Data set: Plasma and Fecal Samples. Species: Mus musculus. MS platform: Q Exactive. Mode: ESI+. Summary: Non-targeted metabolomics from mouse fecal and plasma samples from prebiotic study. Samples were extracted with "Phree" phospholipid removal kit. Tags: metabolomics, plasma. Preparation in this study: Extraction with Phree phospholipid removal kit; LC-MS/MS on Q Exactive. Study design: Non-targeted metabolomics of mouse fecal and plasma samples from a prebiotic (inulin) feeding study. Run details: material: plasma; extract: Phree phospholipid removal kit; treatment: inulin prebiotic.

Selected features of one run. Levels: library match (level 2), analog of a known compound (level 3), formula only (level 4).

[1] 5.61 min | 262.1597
262.1593/667 [precursor];
231.1170/504 [C18H15+ (loss of CH5N)];
229.1013/45;
220.9351/51;
219.1171/1000 [C17H15+ (loss of C2H5N)];
216.0937/237 [C17H12+•];
215.0857/65;
90.9773/552
Call: Ion formula C19H20N+; adduct and structure open. Estimated probability 0.99.

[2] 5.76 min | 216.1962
198.1852/246 [C12H24NO+ (loss of H2O)];
181.1591/496 [C12H21O+ (loss of H2O + NH3)];
163.1484/1000 [C12H19+ (loss of 2 H2O + NH3)];
121.1016/261 [C9H13+ (loss of C3H13NO2)];
107.0861/262 [C8H11+ (loss of C4H15NO2)];
97.1018/368 [C7H13+ (loss of C5H13NO2)];
97.0654/177 [C6H9O+ (loss of C6H17NO)];
95.0861/225 [C7H11+ (loss of C5H15NO2)];
83.0862/390 [C6H11+ (loss of C6H15NO2)];
81.0706/284 [C6H9+ (loss of C6H17NO2)]
Call: Ion formula C12H26NO2+; adduct and structure open. Estimated probability 1.00.

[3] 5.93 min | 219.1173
219.1171/1000 [precursor];
204.0936/217 [C16H12+•];
191.0858/129 [C15H11+ (loss of C2H4)];
185.2299/11;
179.0849/15;
178.0777/171 [C14H10+•];
178.0504/20;
172.9533/17;
91.0548/72 [C7H7+ (loss of C10H8)];
82.9457/49
Call: Ion formula C17H15+; adduct and structure open. Estimated probability 0.99.

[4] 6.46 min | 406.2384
406.2382/1000 [precursor];
233.1328/980 [C18H17+ (loss of C8H15NO3)];
218.1092/108 [C17H14+•];
205.1013/88 [C16H13+];
191.0859/312 [C15H11+];
179.0856/63 [C14H11+];
155.0857/164 [C12H11+];
117.0703/478 [C9H9+];
105.0705/487 [C8H9+];
91.0549/590 [C7H7+]
Call: Ion formula C26H32NO3+; adduct and structure open. Class: Dibenzocycloheptenes. Estimated probability 1.00.

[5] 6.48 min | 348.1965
348.1961/1000 [precursor];
264.1747/137 [C19H22N+ (loss of C4H4O2)];
233.1327/532 [C18H17+ (loss of C5H9NO2)];
218.1092/87 [C17H14+•];
191.0858/194 [C15H11+ (loss of C8H15NO2)];
173.1176/142;
155.0858/105 [C12H11+ (loss of C11H15NO2)];
117.0703/311 [C9H9+];
105.0704/337 [C8H9+];
91.0549/374 [C7H7+]
Call: Likely formula C23H25NO2 ([M+H]+, ion C23H26NO2+). Class: Dibenzocycloheptenes. Estimated probability 0.78.
Possible structures for C23H25NO2 [M+H]+ (probability): O=C(O)C1CCCN1CCC=C1c2ccccc2CCc2ccccc21: 0.27; something else: 0.73

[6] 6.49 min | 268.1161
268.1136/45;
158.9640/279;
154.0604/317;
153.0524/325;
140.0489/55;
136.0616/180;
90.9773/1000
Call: Unassigned.

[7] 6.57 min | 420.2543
420.2538/943 [precursor];
233.1328/1000 [C18H17+ (loss of C9H17NO3)];
218.1091/156 [C17H14+•];
205.1015/132 [C16H13+];
191.0856/315 [C15H11+];
178.0784/72;
155.0859/149 [C12H11+];
117.0703/568 [C9H9+];
105.0704/513 [C8H9+];
91.0549/652 [C7H7+]
Call: Ion formula C27H34NO3+; adduct and structure open. Estimated probability 0.99.

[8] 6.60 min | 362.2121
362.2118/1000 [precursor];
278.1913/44 [C20H24N+ (loss of C4H4O2)];
233.1329/243 [C18H17+ (loss of C6H11NO2)];
218.1098/41;
193.1014/66 [C15H13+ (loss of C9H15NO2)];
191.0858/72 [C15H11+ (loss of C9H17NO2)];
117.0705/137 [C9H9+];
105.0704/163 [C8H9+];
99.0447/595 [C5H7O2+];
91.0549/163 [C7H7+]
Call: Ion formula C24H28NO2+; adduct and structure open. Class: Dibenzocycloheptenes. Estimated probability 1.00.

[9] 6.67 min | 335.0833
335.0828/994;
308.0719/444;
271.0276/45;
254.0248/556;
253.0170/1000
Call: Unknown.

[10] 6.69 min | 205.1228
205.1221/749 [precursor];
187.0583/72;
164.0706/177;
149.0600/1000 [C9H9O2+ (loss of C4H8)];
145.0651/61 [C10H9O+ (loss of C3H8O)];
131.9752/99;
127.0396/69;
121.0289/183 [C7H5O2+ (loss of C6H12)];
113.9641/207;
97.0291/285 [C5H5O2+ (loss of C8H12)]
Call: Ion formula C13H17O2+; adduct and structure open. Possibly formed in the source. Estimated probability 1.00.

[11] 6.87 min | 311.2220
311.2203/421 [precursor];
293.2114/1000 [C18H29O3+ (loss of H2O)];
275.2009/335 [C18H27O2+ (loss of 2 H2O)];
155.1070/160;
151.1119/282 [C10H15O+ (loss of C8H16O3)];
139.1119/352 [C9H15O+ (loss of C9H16O3)];
109.1016/264 [C8H13+];
99.0810/215 [C6H11O+];
95.0863/223 [C7H11+];
81.0706/193 [C6H9+]
Call: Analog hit: FA 18:2;O | [M+H]+ | delta +13.9793 | +O -H2. 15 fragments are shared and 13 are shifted. Likely C18H30O4, observed as [M+H]+. Treat the relationship as a lead only.

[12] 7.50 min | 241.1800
223.1695/1000 [C14H23O2+ (loss of H2O)];
187.1484/705 [C14H19+ (loss of 3 H2O)];
147.1171/595 [C11H15+ (loss of C3H10O3)];
145.1012/229 [C11H13+ (loss of C3H12O3)];
131.0857/241 [C10H11+ (loss of C4H14O3)];
121.1016/293 [C9H13+ (loss of C5H12O3)];
105.0704/173 [C8H9+ (loss of C6H16O3)];
97.0654/224 [C6H9O+ (loss of C8H16O2)];
95.0861/237 [C7H11+ (loss of C7H14O3)];
81.0706/158 [C6H9+ (loss of C8H16O3)]
Call: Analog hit: FA 18:2;O | [M+H]+ | delta -56.0626 | -C4H8. (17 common, 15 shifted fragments) Formula C14H24O3, [M+H]+. Suggests C4H8 fewer (shorter chain). The scaffold is a hypothesis.

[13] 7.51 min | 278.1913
278.1907/1000 [precursor];
236.1731/43;
233.1327/372 [C18H17+ (loss of C2H7N)];
218.1092/67 [C17H14+•];
191.0860/147 [C15H11+ (loss of C5H13N)];
155.0860/54 [C12H11+ (loss of C8H13N)];
117.0702/216 [C9H9+ (loss of C11H15N)];
105.0704/247 [C8H9+ (loss of C12H15N)];
91.0548/267 [C7H7+ (loss of C13H17N)];
84.0814/74 [C5H10N+ (loss of C15H14)]
Call: Ion formula C20H24N+; adduct and structure open. Class: Dibenzocycloheptenes. Estimated probability 1.00.

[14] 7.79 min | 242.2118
242.2116/1000 [precursor];
225.1848/91 [C14H25O2+ (loss of NH3)];
210.1853/276 [C13H24NO+ (loss of CH4O)];
175.1484/110 [C13H19+ (loss of CH9NO2)];
133.1015/80 [C10H13+ (loss of C4H15NO2)];
109.1017/152 [C8H13+ (loss of C6H15NO2)];
95.0861/217 [C7H11+ (loss of C7H17NO2)];
93.0706/71 [C7H9+ (loss of C7H19NO2)];
83.0862/84 [C6H11+ (loss of C8H17NO2)];
81.0706/118 [C6H9+ (loss of C8H19NO2)]
Call: Ion formula C14H28NO2+; adduct and structure open. Estimated probability 1.00.

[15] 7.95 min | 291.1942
275.2015/535;
163.1123/310 [C11H15O+ (loss of C7H12O2)];
160.0609/360;
155.1071/236 [C9H15O2+ (loss of C9H12O)];
151.1119/928 [C10H15O+ (loss of C8H12O2)];
132.0654/241;
95.0864/347 [C7H11+ (loss of C11H16O3)];
95.0498/1000 [C6H7O+ (loss of C12H20O2)];
93.0706/261 [C7H9+ (loss of C11H18O3)];
90.9772/311
Call: Ion formula C18H27O3+; adduct and structure open. Estimated probability 1.00.

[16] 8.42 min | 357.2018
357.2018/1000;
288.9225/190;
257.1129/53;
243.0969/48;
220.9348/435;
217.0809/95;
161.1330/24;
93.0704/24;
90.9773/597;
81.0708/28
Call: Unassigned.

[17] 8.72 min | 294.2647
277.2373/303 [C15H33O4+ (loss of NH3)];
151.0967/717 [C6H15O4+ (loss of C9H21N)];
133.0862/346;
107.0708/53 [C4H11O3+ (loss of C11H25NO)];
90.9773/40;
89.0604/1000;
85.1017/200 [C6H13+]
Call: Likely formula C15H32O4 ([M+NH4]+, ion C15H36NO4+). Estimated probability 0.99.
Possible structures for C15H32O4 [M+NH4]+ (probability): 2-[2-(2-nonoxyethoxy)ethoxy]ethanol, CCCCCCCCCOCCOCCOCCO: 0.45; 2-[2-[2-(7-methyloctoxy)ethoxy]ethoxy]ethanol, CC(C)CCCCCCOCCOCCOCCO: 0.04; something else: 0.51

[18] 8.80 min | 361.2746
361.2749/566 [precursor];
133.1016/548 [C10H13+];
119.0858/813 [C9H11+];
107.0858/493 [C8H11+];
105.0705/516 [C8H9+];
95.0861/736 [C7H11+];
93.0705/665 [C7H9+];
91.0548/1000 [C7H7+];
81.0706/749 [C6H9+];
79.0549/515 [C6H7+]
Call: Ion formula C23H37O3+; adduct and structure open. Estimated probability 1.00.

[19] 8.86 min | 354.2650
161.0963/648 [C11H13O+ (loss of C9H23NO3)];
145.1009/317 [C11H13+];
143.0859/343 [C11H11+];
133.1014/349 [C10H13+];
131.0858/398 [C10H11+];
119.0859/447 [C9H11+];
117.0702/1000 [C9H9+];
105.0704/383 [C8H9+];
93.0704/332 [C7H9+];
91.0549/925 [C7H7+]
Call: Ion formula C20H36NO4+; adduct and structure open. Estimated probability 1.00.

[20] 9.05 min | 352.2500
352.2491/1000 [precursor];
334.2389/240 [C20H32NO3+ (loss of H2O)];
310.2376/233 [C18H32NO3+ (loss of C2H2O)];
293.2112/559 [C18H29O3+ (loss of C2H5NO)];
292.2274/743 [C18H30NO2+ (loss of C2H4O2)];
275.2004/152 [C18H27O2+ (loss of C2H7NO2)];
226.1437/202 [C12H20NO3+ (loss of C8H14O)];
177.1280/160 [C12H17O+ (loss of C8H17NO3)];
151.1120/357 [C10H15O+];
99.0812/133 [C6H11O+]
Call: Ion formula C20H34NO4+; adduct and structure open. Estimated probability 0.99.

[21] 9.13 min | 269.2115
251.2010/100 [C16H27O2+ (loss of H2O)];
223.2059/149 [C15H27O+ (loss of CH2O2)];
155.1068/1000 [C9H15O2+ (loss of C7H14O)];
141.1275/208 [C9H17O+ (loss of C7H12O2)];
125.0964/80 [C8H13O+ (loss of C8H16O2)];
121.1015/58 [C9H13+ (loss of C7H16O3)];
113.0966/67 [C7H13O+ (loss of C9H16O2)];
95.0864/82 [C7H11+ (loss of C9H18O3)];
85.1020/57 [C6H13+ (loss of C10H16O3)];
81.0706/124 [C6H9+ (loss of C10H20O3)]
Call: Ion formula C16H29O3+; adduct and structure open. Estimated probability 0.99.

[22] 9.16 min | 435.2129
435.2153/86 [precursor];
321.1441/1000 [C12H27NaO6P+ (loss of C6H10O2)];
221.0555/91 [C6H15NaO5P+];
203.0450/63 [C6H13NaO4P+];
146.9819/266 [C2H5NaO4P+];
115.0759/204 [C6H11O2+]
Call: Likely formula C18H37O8P ([M+Na]+, ion C18H37NaO8P+). Class: Organic phosphoric acids and derivatives. Estimated probability 0.98.
Possible structures for C18H37O8P [M+Na]+ (probability): bis(2-butoxyethyl) 2-(4-oxobutoxy)ethyl phosphate, CCCCOCCOP(=O)(OCCOCCCC)OCCOCCCC=O: 0.11; CCCCOCCOP(=O)(OCCOCCCC)OCCOC(=O)CCC (in silico): 0.08; CCCCOCCOP(=O)(OCCOCCCC)OCCOC(=O)C(C)C (in silico): 0.03; something else: 0.78

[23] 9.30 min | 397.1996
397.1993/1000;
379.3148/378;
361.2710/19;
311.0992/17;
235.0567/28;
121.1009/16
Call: No confident match or formula.

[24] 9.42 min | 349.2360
349.2348/1000 [precursor];
323.0979/17;
313.9338/17;
311.0935/31;
291.2296/133 [C17H32NaO2+ (loss of C2H2O2)];
263.2297/18;
113.0602/47 [C6H9O2+];
83.0734/17
Call: Likely formula C19H34O4 ([M+Na]+, ion C19H34NaO4+). This ion alone may not settle the call. Estimated probability 0.92.

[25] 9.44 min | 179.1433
179.1432/1000 [precursor];
161.1327/260 [C12H17+ (loss of H2O)];
119.0859/373 [C9H11+ (loss of C3H8O)];
105.0705/235 [C8H9+ (loss of C4H10O)];
97.0654/283 [C6H9O+ (loss of C6H10)];
95.0861/544 [C7H11+ (loss of C5H8O)];
93.0706/293 [C7H9+ (loss of C5H10O)];
91.0549/329 [C7H7+ (loss of C5H12O)];
81.0706/692 [C6H9+ (loss of C6H10O)];
79.0550/379 [C6H7+ (loss of C6H12O)]
Call: Ion formula C12H19O+; adduct and structure open. Estimated probability 1.00.

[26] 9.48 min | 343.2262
343.2227/327;
163.0755/1000 [C10H11O2+ (loss of C12H20O)];
143.0857/156 [C11H11+];
131.0860/206 [C10H11+];
129.0702/122 [C10H9+];
119.0858/120 [C9H11+];
117.0704/202 [C9H9+];
105.0340/689 [C7H5O+];
93.0704/121 [C7H9+];
91.0549/163 [C7H7+]
Call: Ion formula C22H31O3+; adduct and structure open. Estimated probability 0.99.

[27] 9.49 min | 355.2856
355.2880/1000 [precursor];
299.2579/540;
121.1015/308 [C9H13+];
111.1175/364 [C8H15+];
109.1016/626 [C8H13+];
99.0810/862 [C6H11O+];
97.1019/899 [C7H13+];
95.0862/868 [C7H11+];
83.0862/815 [C6H11+];
81.0706/824 [C6H9+]
Call: C21H38O4, [M+H]+: MG 18:2 or an isomer (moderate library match). Double-bond position and branching are not determined. (monoacylglycerol)

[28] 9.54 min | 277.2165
277.2149/1000 [precursor];
161.1328/83 [C12H17+ (loss of C6H12O2)];
151.1119/102 [C10H15O+ (loss of C8H14O)];
107.0861/120 [C8H11+ (loss of C10H18O2)];
105.0704/72 [C8H9+ (loss of C10H20O2)];
95.0860/72 [C7H11+ (loss of C11H18O2)];
95.0498/90 [C6H7O+ (loss of C12H22O)];
93.0705/188 [C7H9+ (loss of C11H20O2)];
81.0706/122 [C6H9+ (loss of C12H20O2)];
79.0549/95 [C6H7+ (loss of C12H22O2)]
Call: [M+H]+ of C18H28O2. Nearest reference: FA 18:4; the fit is partial. Double-bond position and branching are not determined.

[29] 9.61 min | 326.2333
214.1076/1000 [C10H16NO4+ (loss of C8H16)];
196.0971/673 [C10H14NO3+ (loss of C8H18O)];
186.1128/203 [C9H16NO3+ (loss of C9H16O)];
178.0871/185 [C10H12NO2+ (loss of C8H20O2)];
168.1020/631 [C9H14NO2+ (loss of C9H18O2)];
154.0865/184 [C8H12NO2+ (loss of C10H20O2)];
141.0913/405 [C8H13O2+ (loss of C10H19NO2)];
136.0759/358 [C8H10NO+ (loss of C10H22O3)];
122.0968/551 [C8H12N+];
95.0860/238 [C7H11+]
Call: Ion formula C18H32NO4+; adduct and structure open. Estimated probability 1.00.

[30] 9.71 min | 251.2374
251.2374/1000 [precursor];
169.1588/888 [C11H21O+ (loss of C6H10)];
153.1277/147 [C10H17O+ (loss of C7H14)];
151.1486/111 [C11H19+ (loss of C6H12O)];
121.1013/231 [C9H13+ (loss of C8H18O)];
109.1016/377 [C8H13+ (loss of C9H18O)];
95.0862/842 [C7H11+ (loss of C10H20O)];
83.0862/157 [C6H11+ (loss of C11H20O)];
81.0705/348 [C6H9+ (loss of C11H22O)];
79.0549/148 [C6H7+ (loss of C11H24O)]
Call: Ion formula C17H31O+; adduct and structure open. Estimated probability 0.99.
